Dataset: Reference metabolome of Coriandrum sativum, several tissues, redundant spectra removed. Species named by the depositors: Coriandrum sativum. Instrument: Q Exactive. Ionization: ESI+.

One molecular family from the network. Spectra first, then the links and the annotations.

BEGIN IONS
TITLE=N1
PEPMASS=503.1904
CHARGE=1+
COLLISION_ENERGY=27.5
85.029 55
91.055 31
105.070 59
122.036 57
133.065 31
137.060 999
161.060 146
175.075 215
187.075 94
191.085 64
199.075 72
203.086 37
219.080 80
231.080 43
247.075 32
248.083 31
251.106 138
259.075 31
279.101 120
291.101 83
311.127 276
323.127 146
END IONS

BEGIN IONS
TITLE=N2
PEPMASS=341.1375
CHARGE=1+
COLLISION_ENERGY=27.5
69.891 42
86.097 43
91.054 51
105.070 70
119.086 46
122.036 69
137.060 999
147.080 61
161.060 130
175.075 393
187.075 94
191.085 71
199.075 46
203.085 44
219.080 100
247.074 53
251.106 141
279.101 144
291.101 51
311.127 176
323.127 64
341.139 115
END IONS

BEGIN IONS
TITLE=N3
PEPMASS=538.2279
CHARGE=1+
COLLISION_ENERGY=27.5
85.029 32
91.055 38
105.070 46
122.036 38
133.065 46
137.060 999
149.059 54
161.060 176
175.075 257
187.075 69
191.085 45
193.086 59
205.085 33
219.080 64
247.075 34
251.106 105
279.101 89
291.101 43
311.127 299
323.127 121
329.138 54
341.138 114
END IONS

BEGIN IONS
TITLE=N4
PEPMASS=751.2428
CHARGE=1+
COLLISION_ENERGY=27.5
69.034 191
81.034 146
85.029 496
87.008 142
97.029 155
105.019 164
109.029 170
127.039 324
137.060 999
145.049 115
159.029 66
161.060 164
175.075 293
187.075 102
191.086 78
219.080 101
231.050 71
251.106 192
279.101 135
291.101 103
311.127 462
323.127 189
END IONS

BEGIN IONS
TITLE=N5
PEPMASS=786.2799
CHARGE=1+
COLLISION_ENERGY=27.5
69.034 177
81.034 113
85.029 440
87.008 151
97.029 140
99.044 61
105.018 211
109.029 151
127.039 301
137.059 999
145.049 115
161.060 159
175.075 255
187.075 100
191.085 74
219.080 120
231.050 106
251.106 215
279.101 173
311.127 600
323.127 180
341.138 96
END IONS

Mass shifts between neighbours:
N1 = N2 +C6H10O5 (162.053)
N3 = N1 +H5NO (35.037)
N4 = N1 +C9H12O8 (248.052)
N5 = N1 +C9H17NO9 (283.090)

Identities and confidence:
N1: Assigned ions: 311.127 C19H19O4+, 137.060 C8H9O2+. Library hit: Dehydrodiconiferyl alcohol 4-O-beta-D-glucopyranoside; C26H32O11; [M+H-H2O]+; COc1cc(C2Oc3c(OC)cc(C=CCO)cc3C2CO)ccc1OC1OC(CO)C(O)C(O)C1O. Regioisomers cannot be ruled out by MS2.
N2: The ion is C20H21O5+.
N3: [M+NH4]+ of Dehydrodiconiferyl alcohol 4-O-beta-D-glucopyranoside (C26H32O11); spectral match. C1(O)C(O)C(CO)OC(Oc2ccc(C3Oc4c(OC)cc(C=CCO)cc4C3CO)cc2OC)C1O Isomers are not excluded.
N4: Fragment formulas: 137.060 C8H9O2+, 85.029 C4H5O2+. Best ion formula, uncertain: C35H43O18+. (p = 0.77)
N5: Ion C35H48NO19+, likely [M+NH4]+ of C35H44O19; structure open. (p = 0.97)
